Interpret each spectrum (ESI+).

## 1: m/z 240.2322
strong (>30%): 240.2321 [C15H30NO+ (precursor)]
medium (5-30%): 95.0861 [C7H11+] 109.1012 [C8H13+] 183.1743 [C12H23O+]
weak (<5%): 71.0863 [C5H11+] 81.0707 [C6H9+] 83.0871 85.1016 [C6H13+] 97.1000 99.1180 [C7H15+] 123.1166 [C9H15+] 165.1643 [C12H21+] 184.1772
Call: Ion formula probably C15H30NO+. (p = 0.60). Retention time: 5.3 min.

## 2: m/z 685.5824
strong (>30%): 240.2324 [C15H30NO+]
medium (5-30%): 241.2357 343.2956 [C19H39N2O3+]
weak (<5%): 242.2382 344.2971 365.2780
Call: Composition C38H77N4O6+; not identified further. (p = 0.97). Retention time: 5.4 min.
Structure candidates for C19H38N2O3 [2M+H]+, most likely first: Lauramidopropyl betaine, CCCCCCCCCCCC(=O)NCCC[N+](C)(C)CC(=O)[O-] (30%) | none of these (70%)

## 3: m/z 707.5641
strong (>30%): 365.2772
medium (5-30%): 126.0525 [C4H9NNaO2+] 240.2313 262.2147 307.2718 366.2811
weak (<5%): 263.2195 299.3065 308.2763 367.2823 707.5631 [C38H76N4NaO6+ (precursor)]
Call: Composition C38H76N4NaO6+; not identified further. Likely class: Carboxylic acids and derivatives. (p = 0.98). Retention time: 5.4 min.

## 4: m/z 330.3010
strong (>30%): 264.2689 [C18H34N+] 294.2791 [C19H36NO+]
medium (5-30%): 81.0699 [C6H9+] 82.0651 [C5H8N+] 94.0662 [C6H8N+] 95.0858 [C7H11+] 107.0746 109.1023 [C8H13+] 262.2523 [C18H32N+] 265.2742 274.2510 276.2677 277.2584 292.2643 293.2701 295.2829
Call: C19H40NO3+; most likely C19H39NO3 as [M+H]+. No structure assigned. (p = 0.94). Retention time: 5.8 min.
Structure candidates for C19H39NO3 [M+H]+, most likely first: CC(C)CCC(O)CCCCCCCCCC1NC(CO)C1O (5%) | Penaresidin B, CC(C)CC(O)CCCCCCCCCCC1NC(CO)C1O (5%) | CCC(C)CC(O)CCCCCCCCCC1NC(CO)C1O (3%) | Penaresidin A, CCC(C)C(O)CCCCCCCCCCC1NC(CO)C1O (3%) | none of these (84%)

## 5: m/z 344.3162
strong (>30%): 308.2948 [C20H38NO+]
medium (5-30%): 136.9218 154.9322 172.9447 190.9530 278.2845 [C19H36N+] 288.2682 289.2741 290.2831 306.2803 307.2839 309.2977
weak (<5%): 79.0546 82.0661 [C5H8N+] 83.0863 93.0682 94.0669 95.0871 109.0644 109.1016 121.1011 202.1076 240.2333 [C15H30NO+] 276.2686 [C19H34N+] 277.2766 279.2877 291.2865 323.1302
Call: C20H42NO3+; most likely C20H41NO3 as [M+H]+. No structure assigned. (p = 0.94). Retention time: 6.1 min.

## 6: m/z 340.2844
strong (>30%): 262.2532 [C18H32N+] 280.2633 [C18H34NO+]
medium (5-30%): 95.0860 [C7H11+] 109.0654 [C7H9O+] 252.2685 [C17H34N+] 263.2387 [C18H31O+] 281.2675
weak (<5%): 79.0559 81.0705 [C6H9+] 93.0709 94.0672 97.0648 98.0596 107.0854 108.0797 109.1022 112.0745 119.0859 121.1007 123.0817 123.1169 133.1010 147.1170 238.2531 245.2277 264.2394 298.2729 322.2722
Call: Composition C20H38NO3+; not identified further. (p = 1.00). Retention time: 6.1 min.
Structure candidates for C20H37NO3 [M+H]+, most likely first: N-[(E,2S)-1-hydroxy-3-oxooctadec-4-en-2-yl]acetamide, CCCCCCCCCCCCCC=CC(=O)C(CO)NC(C)=O (39%) | N-(4-oxo-6-tridecyloxan-3-yl)acetamide, CCCCCCCCCCCCCC1CC(=O)C(NC(C)=O)CO1 (5%) | CCCCCCCCCCCCCC=CC(=O)C(N)COC(C)=O (in silico) (3%) | none of these (53%)

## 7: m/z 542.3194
strong (>30%): 104.1072 [C5H14NO+] 184.0738 483.2466
medium (5-30%): 86.0970 [C5H12N+] 125.0000 146.9821 [C2H5NaO4P+] 185.0775 337.2745 [C21H37O3+] 484.2520 542.3190 [C26H50NNaO7P+ (precursor)]
weak (<5%): 81.0705 105.1115 181.0285 258.1092 338.2786 365.2130 439.2201 485.2554 526.3275
Call: Composition C26H50NNaO7P+; not identified further. Likely class: Glycerophospholipids. (p = 0.97). Retention time: 6.4 min.

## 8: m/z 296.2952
strong (>30%): 254.2847 [C17H36N+] 270.2794 [C17H36NO+] 282.2787 [C18H36NO+]
medium (5-30%): 86.0603 [C4H8NO+] 95.0874 109.1013 [C8H13+] 111.1154 238.2585 240.2672 252.2687 [C17H34N+] 264.2697 [C18H34N+] 265.2535 [C18H33O+] 266.2776 278.2863 [C19H36N+] 279.2816 296.2941 [C19H38NO+ (precursor)]
weak (<5%): 158.9027
Call: Ion formula probably C19H38NO+. This ion alone may not settle the call. (p = 0.72). Retention time: 6.5 min.

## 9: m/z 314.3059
strong (>30%): 268.3000 [C18H38N+] 284.2959 [C18H38NO+] 296.2955 [C19H38NO+] 314.3046 [C19H40NO2+ (precursor)]
medium (5-30%): 95.0863 [C7H11+] 109.1019 [C8H13+] 112.9909 184.0734 254.2849 [C17H36N+] 266.2842 [C18H36N+] 269.3018 278.2853 [C19H36N+] 285.2972 297.2975
weak (<5%): 72.0466 81.0706 [C6H9+] 86.0614 93.0701 99.0690 104.1114 121.0999 162.9448 216.9807 240.0951 255.2876 267.2866 270.3070 279.2706
Call: Composition C19H40NO2+; not identified further. (p = 1.00). Retention time: 6.6 min.
Structure candidates for C19H39NO2 [M+H]+, most likely first: 2-amino-1-hydroxynonadecan-3-one, CCCCCCCCCCCCCCCCC(=O)C(N)CO (21%) | none of these (79%)

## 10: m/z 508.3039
strong (>30%): 339.2899 [C21H39O3+]
medium (5-30%): 98.9837 [H4O4P+] 155.0111 [C3H8O5P+] 184.0734 [C5H15NO4P+] 265.2521 [C18H33O+] 340.2922 367.2831
weak (<5%): 81.0699 83.0863 [C6H11+] 95.0864 104.1090 107.0847 109.1026 111.0805 111.1172 121.1019 123.1167 135.1170 149.1350 163.1496 165.1629 173.0211 [C3H10O6P+] 247.0571 247.2415 308.2944 368.2888 395.1816 447.2236
Call: Composition C24H47NO8P+; not identified further. (p = 0.92). Retention time: 6.9 min.

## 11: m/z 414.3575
strong (>30%): 283.2632 [C18H35O2+]
medium (5-30%): 85.0295 [C4H5O2+] 162.9474 180.9595 184.0727 240.0302 258.0403 264.2701 [C18H34N+] 284.2653 297.2786 [C19H37O2+] 362.2576 371.2629 371.7656 414.3556 [C24H48NO4+ (precursor)]
weak (<5%): 93.0704 [C7H9+] 123.1176 [C9H15+] 155.0109 198.9672 216.9789 298.2794 313.2732 314.2765 355.2893 362.7618 380.2663
Call: Composition C24H48NO4+; not identified further. Likely class: Fatty Acyls. (p = 0.99). Retention time: 7.1 min.

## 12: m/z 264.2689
strong (>30%): 264.2694 [C18H34N+ (precursor)]
medium (5-30%): 82.0659 [C5H8N+] 96.0819 [C6H10N+] 107.0856 [C8H11+]
weak (<5%): 79.0541 [C6H7+] 93.0703 [C7H9+] 95.0725 136.9317 140.9222
Call: Composition C18H34N+; not identified further. Possibly formed in the source. (p = 1.00). Retention time: 7.1 min.

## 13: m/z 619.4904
strong (>30%): 321.2406 [C18H34NaO3+] 540.0048
medium (5-30%): 322.2441 475.9960 477.9858 558.0149
weak (<5%): 140.0689 184.0738 287.9510 289.9406 291.9428 311.9463 323.2440 331.9523 333.9468 343.2199 351.9595 353.9529 371.9666 393.9677 413.9760 415.9718 416.9567 455.9916 457.9872 494.0022 541.0013 559.0170
Call: Composition C36H68NaO6+; not identified further. (p = 0.90). Retention time: 7.4 min.

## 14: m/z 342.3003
strong (>30%): 282.2795 [C18H36NO+]
medium (5-30%): 86.0603 [C4H8NO+] 184.0738 254.2842 [C17H36N+] 264.2695 [C18H34N+] 283.2826
weak (<5%): 97.0661 107.0860 240.2675 255.2900 270.2799 271.2834 284.2863 300.2879 324.3639
Call: Composition C20H40NO3+; not identified further. (p = 1.00). Retention time: 7.7 min.
Structure candidates, most likely first: CCCCCCCCCCCCCCCC(=O)C(CO)NC(C)=O as [M+H]+ (in silico) (16%) | [(2S,3S,4R)-2-amino-3,4-dihydroxyoctadecyl] acetate, CCCCCCCCCCCCCCC(O)C(O)C(N)COC(C)=O as [M+H-H2O]+ (4%) | none of these (80%)

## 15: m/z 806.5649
strong (>30%): 184.0736 [C5H15NO4P+] 806.5655 [C46H81NO8P+ (precursor)]
medium (5-30%): 146.9819 185.0762 601.5200 [C39H69O4+] 623.4998 624.5025 747.4918 748.4958
weak (<5%): 86.0977 124.9991 207.9981 549.4828 602.5241 621.4842 622.4857 625.5091 745.4752 746.4865 749.4957 804.5518
Call: C46H81NO8P+; most likely C46H80NO8P as [M+H]+. No structure assigned. Likely class: Glycerophospholipids. (p = 0.91). Retention time: 7.9 min.

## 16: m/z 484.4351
strong (>30%): 85.0287 [C4H5O2+] 484.4351 [C29H58NO4+ (precursor)]
medium (5-30%): 140.0689 144.1024 [C7H14NO2+] 367.3592 [C24H47O2+] 425.3619 [C26H49O4+] 426.3680 481.3670 482.3683
weak (<5%): 85.1009 86.0329 98.9852 109.1032 129.0753 141.0725 193.0817 211.0956 323.3270 341.3480 365.3004 366.3014 368.3627 399.2395 482.2481
Call: Fragments are those of a acylcarnitine. Mass fits CAR 22:0, C29H57NO4, as [M+H]+. Retention time: 8.4 min.

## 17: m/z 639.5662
strong (>30%): 84.0818 [C5H10N+] 129.1030 [C6H13N2O+] 383.3268 [C22H43N2O3+] 401.3389 [C22H45N2O4+] 639.5652 [C38H75N2O5+ (precursor)]
medium (5-30%): 130.0866 [C6H12NO2+] 147.1133 [C6H15N2O2+] 237.2227 [C16H29O+] 264.2677 322.3069 347.3046 365.3148 366.2996 [C22H40NO3+] 384.3314 385.3412 402.3421
weak (<5%): 101.1073 [C5H13N2+] 133.0884 142.9374 163.1481 173.0894 177.1141 184.0737 265.2755 283.2644 [C18H35O2+] 636.5194 637.4628 637.5299
Call: C38H75N2O5+; most likely C38H74N2O5 as [M+H]+. No structure assigned. Likely class: Carboxylic acids and derivatives. (p = 0.98). Retention time: 9.3 min.
Structure candidates for C38H74N2O5 [M+H]+, most likely first: CCCCCCCCCCCCCCCC(=O)OC(CCCCCCCCCCCCC)CC(=O)NC(CCCCN)C(=O)O (in silico) (15%) | CCCCCCCCCCCCCCCC(=O)NCCCCC(NC(=O)CC(O)CCCCCCCCCCCCC)C(=O)O (in silico) (5%) | none of these (80%)

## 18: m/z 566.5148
strong (>30%): 262.2531 [C18H32N+] 264.2697 [C18H34N+] 280.2643 [C18H34NO+] 282.2802 [C18H36NO+] 310.3065 552.4988 [C34H66NO4+] 564.6069
medium (5-30%): 104.1076 [C5H14NO+] 107.0868 [C8H11+] 109.1008 [C8H13+] 121.1028 135.1172 [C10H15+] 245.2298 252.2716 263.2418 266.2485 [C17H32NO+] 281.2693 281.2947 283.2829 284.2599 [C17H34NO2+] 284.2958 [C18H38NO+] 294.2793 [C19H36NO+] 298.2740 [C18H36NO2+] 530.5281 534.4889 [C34H64NO3+] 549.5461 563.4555 564.4800
Call: Composition C35H68NO4+; not identified further. (p = 0.97). Retention time: 9.7 min.

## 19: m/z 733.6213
strong (>30%): 184.0736 [C5H15NO4P+]
medium (5-30%): 185.0771 731.5643
weak (<5%): 125.0003 186.0789 339.2904 733.6172 [C41H86N2O6P+ (precursor)]
Call: sphingomyelin; SM 36:0;O2; C41H85N2O6P; [M+H]+. Only the total of carbons and double bonds is known. Retention time: 9.7 min.

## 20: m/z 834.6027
strong (>30%): 184.0739 [C5H15NO4P+]
medium (5-30%): 185.0773
weak (<5%): 86.0974 124.9993 146.9818 186.0780 649.5200 651.5339 747.4881 832.5856
Call: Lipid: PC 40:6 (C48H84NO8P, [M+H]+). Retention time: 9.7 min.

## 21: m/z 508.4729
strong (>30%): 236.2377 [C16H30N+] 264.2697 [C18H34N+]
medium (5-30%): 224.2398 237.2415 250.2525 [C17H32N+] 252.2710 253.2726 254.2483 [C16H32NO+] 265.2716 282.2776 408.4208 [C27H54NO+]
weak (<5%): 82.0647 96.0819 111.1164 123.0426 225.2409 237.1052 251.2609 268.2704 283.2863 505.3292 506.4673
Call: Lipid: Cer 32:2;O2 (C32H61NO3, [M+H]+). Sum composition; the individual chains are not resolved. Retention time: 9.8 min.

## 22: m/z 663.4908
strong (>30%): 663.4916
medium (5-30%): 421.2676 [C21H38N2NaO5+] 435.2838 [C22H40N2NaO5+] 576.4597 [C33H63NNaO5+] 577.4610
weak (<5%): 110.0223 128.0325 [C3H7NNaO3+] 184.0734 334.2362 [C18H33NNaO3+] 348.2495 403.2573 [C21H36N2NaO4+] 417.2765 422.2713 436.2881 521.4560 522.4647 [C34H61NNaO+] 530.4510 558.4533 559.4523 578.4633 594.5101 [C36H68NO5+] 601.4888 645.4818 [C36H66N2NaO6+] 646.4844 660.5656 661.4881 661.5388
Call: Composition C36H68N2NaO7+; not identified further. Likely class: Carboxylic acids and derivatives. (p = 1.00). Retention time: 10.0 min.

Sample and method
Sample origin: Homo sapiens
Acquired on: maXis
This injection: time: time point 1; extract: methanol; treatment: before tooth brushing; material: saliva
Study: SEED - Saliva Metabolomics
